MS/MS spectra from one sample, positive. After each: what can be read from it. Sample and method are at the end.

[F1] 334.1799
strong (>30%): 104.0529 [C4H10NS+] 130.0686 [C6H12NS+] 175.0901 [C7H15N2OS+] 203.0850 [C8H15N2O2S+] 203.1392 [C9H19N2O3+]
medium (5-30%): 132.1020 [C6H14NO2+] 157.1338 [C8H17N2O+] 158.0637 [C7H12NOS+]
weak (<5%): 101.0710 176.0939 204.0887 204.1428
Annotation: C14H28N3O4S+; most likely C14H27N3O4S as [M+H]+. No structure assigned. Estimated probability 0.96. Observed at 2.3 min.
Possible structures for C14H27N3O4S [M+H]+ (probability): Met-Ala-Leu, CSCCC(N)C(=O)NC(C)C(=O)NC(CC(C)C)C(=O)O (19%); Met-Ala-Ile, CCC(C)C(NC(=O)C(C)NC(=O)C(N)CCSC)C(=O)O (3%); not listed (78%)

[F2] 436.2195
strong (>30%): 288.2033 [C12H26N5O3+] 289.1509 [C11H21N4O5+] 322.1877 [C15H24N5O3+] 436.2197 [precursor]
medium (5-30%): 112.0870 [C5H10N3+] 120.0809 128.0820 [C5H10N3O+] 129.1024 136.0759 [C8H10NO+] 140.0820 [C6H10N3O+] 166.0865 [C9H12NO2+] 175.1191 [C6H15N4O2+] 211.1080 [C10H15N2O3+] 223.1443 [C12H19N2O2+] 225.1236 [C11H17N2O3+] 236.1032 [C11H14N3O3+] 253.1661 [C12H21N4O2+] 254.1138 [C11H16N3O4+] 261.1599 [C15H21N2O2+] 263.1394 [C14H19N2O3+] 270.1928 [C12H24N5O2+] 271.1404 [C11H19N4O4+] 289.2066 290.1544 305.1610 [C15H21N4O3+] 323.1913
weak (<5%): 110.0714 [C5H8N3+] 115.0867 116.0708 157.1086 [C6H13N4O+] 167.1545 [C10H19N2+] 195.1496 199.1230 233.1650 [C14H21N2O+] 254.1703 377.1704
Annotation: C20H30N5O6+; most likely C20H29N5O6 as [M+H]+. No structure assigned. Estimated probability 0.93. Observed at 2.3 min.

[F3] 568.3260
strong (>30%): 568.3251 [precursor]
medium (5-30%): 136.0758 [C8H10NO+] 157.1086 [C6H13N4O+] 259.1556 [C14H19N4O+] 287.1505 [C15H19N4O2+] 452.2296 [C24H30N5O4+] 469.2564 [C24H33N6O4+ loss of C5H9NO] 551.2979 [C29H39N6O5+ loss of NH3]
weak (<5%): 110.0714 [C5H8N3+] 112.0870 [C5H10N3+] 116.0708 [C5H10NO2+] 120.0809 129.1024 140.0819 [C6H10N3O+] 148.0604 [C5H10NO4+] 155.0819 [C7H11N2O2+] 156.0771 [C6H10N3O2+] 175.1192 [C6H15N4O2+] 183.1494 [C10H19N2O+] 213.1236 [C10H17N2O3+] 217.1340 [C13H17N2O+] 245.1288 [C14H17N2O2+] 265.1548 [C14H21N2O3+] 267.1499 [C17H19N2O+] 295.1437 [C18H19N2O2+] 304.1775 [C15H22N5O2+] 311.1242 [C15H15N6O2+] 322.1877 [C15H24N5O3+] 341.2185 [C16H29N4O4+] 399.2608 [C19H35N4O5+] 423.2498 [C23H31N6O2+] 434.2204 451.2448 [C24H31N6O3+] 470.2597 550.3152 [C29H40N7O4+ loss of H2O] 552.3010
Annotation: C29H42N7O5+; most likely C29H41N7O5 as [M+H]+. No structure assigned. Class: Polypeptides. Estimated probability 0.92. Observed at 3.0 min.
Possible structures for C29H41N7O5 [M+H]+ (probability): CC(C)C(NC(=O)C(Cc1ccccc1)NC(=O)C(Cc1ccccc1)NC(=O)C(N)CCCNC(=N)N)C(=O)O (in silico) (17%); not listed (83%)

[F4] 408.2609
strong (>30%): 120.0809 234.1238 [C12H16N3O2+] 249.1712 [C13H21N4O+] 277.1662 [C14H21N4O2+] 295.1770 [C14H23N4O3+]
medium (5-30%): 110.0714 [C5H8N3+] 129.1023 130.0500 [C5H8NO3+] 132.1020 [C6H14NO2+] 136.0758 [C8H10NO+] 136.0870 [C7H10N3+] 147.0765 [C5H11N2O3+] 147.1129 [C6H15N2O2+] 199.1806 [C11H23N2O+] 215.1392 [C10H19N2O3+] 227.1755 [C12H23N2O2+] 231.1131 [C13H15N2O2+] 235.1278 243.1343 [C11H19N2O4+] 249.1236 [C13H17N2O3+] 269.1612 [C12H21N4O3+] 277.1184 [C14H17N2O4+] 347.2079 [C18H27N4O3+ loss of C2H7NO] 372.1662 408.2614 [precursor]
weak (<5%): 112.1122 [C7H14N+] 130.0863 [C6H12NO2+] 164.0821 [C8H10N3O+] 166.0863 [C9H12NO2+] 216.1021 [C13H14NO2+] 233.1653 [C14H21N2O+] 250.1751 286.1076 323.1964 [C17H27N2O4+ loss of C3H7N3] 362.1428 373.1691
Annotation: C20H34N5O4+; most likely C20H33N5O4 as [M+H]+. No structure assigned. Estimated probability 0.83. Observed at 2.9 min.

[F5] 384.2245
strong (>30%): 384.2245 [precursor]
medium (5-30%): 158.0926 [C6H12N3O2+] 182.1177 [C10H16NO2+] 183.1493 [C10H19N2O+] 271.1403 [C11H19N4O4+] 324.1920 [C16H26N3O4+ loss of CH4N2O] 325.1762 [C16H25N2O5+ loss of CH5N3] 367.1978 [C17H27N4O5+ loss of NH3]
weak (<5%): 110.0714 [C5H8N3+] 112.0870 [C5H10N3+] 113.0709 [C5H9N2O+] 114.0551 [C5H8NO2+] 115.0866 [C5H11N2O+] 116.0707 [C5H10NO2+] 120.0809 129.1022 132.1020 [C6H14NO2+] 155.0816 [C7H11N2O2+] 156.0770 [C6H10N3O2+] 175.1191 [C6H15N4O2+] 183.1207 185.1649 [C10H21N2O+] 189.1234 [C8H17N2O3+] 197.0922 [C9H13N2O3+] 197.1284 [C10H17N2O2+] 201.1232 [C9H17N2O3+] 207.1130 [C11H15N2O2+] 209.1290 [C11H17N2O2+] 210.1126 [C11H16NO3+] 211.1442 [C11H19N2O2+] 227.1391 [C11H19N2O3+] 245.1861 [C12H25N2O3+] 254.1136 [C11H16N3O4+] 269.1610 [C12H21N4O3+] 342.2381 368.2007
Annotation: Composition C17H30N5O5+; not identified further. Estimated probability 0.99. Observed at 2.7 min.

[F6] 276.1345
strong (>30%): 188.0707 [C11H10NO2+ loss of C3H8N2O] 205.0973 [C11H13N2O2+ loss of C3H5NO]
medium (5-30%): 116.0707 [C5H10NO2+] 130.0652 [C9H8N+] 180.0656 [C9H10NO3+ loss of C5H8N2] 187.0867 [C11H11N2O+ loss of C3H7NO2] 230.1289 [C13H16N3O+ loss of CH2O2] 276.1344 [precursor]
weak (<5%): 120.0809 129.1023 130.0500 132.0809 [C9H10N+] 146.0601 152.0707 159.0918 162.0762 189.0741 198.0763 206.1008 212.0918 230.1027 258.1238 [C14H16N3O2+ loss of H2O]
Annotation: Composition C14H18N3O3+; not identified further. Estimated probability 1.00. Observed at 1.7 min.

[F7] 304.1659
strong (>30%): 188.0707 [C11H10NO2+] 205.0974 [C11H13N2O2+ loss of C5H9NO] 263.1393 [C14H19N2O3+ loss of C2H3N]
medium (5-30%): 112.0758 [C6H10NO+] 116.0707 [C5H10NO2+] 120.0809 136.0758 [C8H10NO+] 206.1009 304.1656 [precursor]
weak (<5%): 127.0867 [C6H11N2O+] 128.1071 129.1024 132.1020 144.0657 146.0601 159.0918 [C10H11N2+] 189.0742 200.1283 [C10H18NO3+] 208.0970 235.1443 [C13H19N2O2+ loss of C3H3NO] 258.1611 259.1439 264.1429 287.1390 287.1716
Annotation: Composition C16H22N3O3+; not identified further. Estimated probability 1.00. Observed at 2.1 min.

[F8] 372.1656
strong (>30%): 120.0809 201.1387 208.1333 [C12H18NO2+] 229.1338 252.1232 [C13H18NO4+] 257.1287 259.1056 [C11H17NO6+•] 327.1551 336.1445 [C17H22NO6+ loss of 2 H2O] 337.1480
medium (5-30%): 103.0392 [C4H7O3+] 110.0712 116.0707 [C5H10NO2+] 121.0842 128.0708 [C6H10NO2+] 129.1024 132.0808 [C9H10N+] 132.1020 [C6H14NO2+] 140.0705 [C7H10NO2+] 169.0862 [C9H13O3+] 178.0865 [C10H12NO2+] 184.0606 [C8H10NO4+] 189.0762 [C8H13O5+] 198.0524 206.1176 [C12H16NO2+] 213.0868 213.1236 216.1022 218.1028 [C9H16NO5+] 222.1129 [C12H16NO3+] 234.1130 [C13H16NO3+] 241.0950 275.1392 298.1291 [C14H20NO6+ loss of C3H6O2] 326.1604 [C16H24NO6+ loss of CH2O2] 372.1654 [precursor]
Annotation: C17H26NO8+; most likely C17H25NO8 as [M+H]+. No structure assigned. Estimated probability 0.94. Observed at 2.9 min.

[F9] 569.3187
strong (>30%): 120.0809 128.0707 [C6H10NO2+] 129.1024 147.1129 [C6H15N2O2+] 233.1650 [C14H21N2O+] 255.1342 [C12H19N2O4+] 257.1651 [C16H21N2O+] 285.1599 [C17H21N2O2+] 341.1862 407.2656 [C21H35N4O4+] 431.2656 455.2652 473.2762 485.2764 497.2762 515.2869 [C27H39N4O6+ loss of 3 H2O] 533.2972 [C27H41N4O7+ loss of 2 H2O]
medium (5-30%): 130.0864 [C6H12NO2+] 189.1235 [C8H17N2O3+] 213.1235 [C10H17N2O3+] 225.1236 [C11H17N2O3+] 260.1971 [C12H26N3O3+] 261.1599 [C15H21N2O2+] 273.1447 [C12H21N2O5+] 359.1971 [C20H27N2O4+] 368.2180 [C18H30N3O5+] 369.1813 387.1918 408.2686 427.2706 432.2693 449.2760 469.2810 498.2802 516.2899 534.2999
Annotation: C27H45N4O9+; most likely C27H44N4O9 as [M+H]+. No structure assigned. Estimated probability 0.90. Observed at 2.8 min.

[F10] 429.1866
strong (>30%): 116.0707 [C5H10NO2+] 166.0865 [C9H12NO2+] 267.1342 [C13H19N2O4+] 291.1342 [C15H19N2O4+] 309.1447 [C15H21N2O5+]
medium (5-30%): 102.0551 [C4H8NO2+] 110.0714 120.0809 129.1024 136.0759 [C8H10NO+] 147.1131 [C6H15N2O2+] 175.1191 197.1287 [C10H17N2O2+] 215.1395 [C10H19N2O3+] 217.0974 [C12H13N2O2+] 221.1288 [C12H17N2O2+] 245.1138 [C10H17N2O5+] 245.1288 [C14H17N2O2+] 249.1236 [C13H17N2O3+] 263.1392 [C14H19N2O3+] 268.1379 273.1235 292.1376 295.1290 [C14H19N2O5+] 310.1482 345.1449 [C18H21N2O5+ loss of CH8O4] 375.1555 [C19H23N2O6+ loss of 3 H2O] 384.2124 429.1847 [precursor]
weak (<5%): 156.0771 167.0896 183.1494 [C10H19N2O+] 229.1548 [C11H21N2O3+] 284.1135 314.0875 [C13H16NO8+] 383.1459 [C17H23N2O8+ loss of C2H6O]
Annotation: C19H29N2O9+; most likely C19H28N2O9 as [M+H]+. No structure assigned. Estimated probability 0.93. Observed at 1.9 min.

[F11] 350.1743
strong (>30%): 173.1287 [C8H17N2O2+]
medium (5-30%): 120.0809 129.1023 150.0585 [C5H12NO2S+] 201.1235 [C9H17N2O3+] 251.1367
weak (<5%): 101.0711 104.0529 110.0714 116.0708 128.1071 157.0761 166.0865 174.1320 185.0923 200.0707 237.0902 246.0764 249.1268
Annotation: C14H28N3O5S+; most likely C14H27N3O5S as [M+H]+. No structure assigned. Class: Carboxylic acids and derivatives. Estimated probability 0.97. Observed at 1.9 min.

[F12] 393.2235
strong (>30%): 128.1070 [C7H14NO+] 273.1809 [C13H25N2O4+]
medium (5-30%): 114.0914 [C6H12NO+] 212.0918 [C10H14NO4+] 227.1755 [C12H23N2O2+] 231.1704 [C11H23N2O3+] 274.1844 309.1809 [C16H25N2O4+ loss of CH8O4]
weak (<5%): 129.1102 160.0969 [C7H14NO3+] 164.1070 184.0969 [C9H14NO3+] 196.0969 230.1388 255.1703 [C13H23N2O3+] 310.1843 339.1915 357.2022 375.1553
Annotation: Best ion formula, uncertain: C17H33N2O8+. Estimated probability 0.55. Observed at 2.6 min.

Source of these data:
Species: Bacillus sp. BC15
Acquired on: Q Exactive
Material: culture supernatant
Extract: methanol-water (1:1)
Strain: Bacillus sp. BC15
Method: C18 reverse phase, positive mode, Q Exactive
Medium: R2A
Data set: Populus trees 153 microbial isolates
Keywords: Populus tree, Plant-microbiome
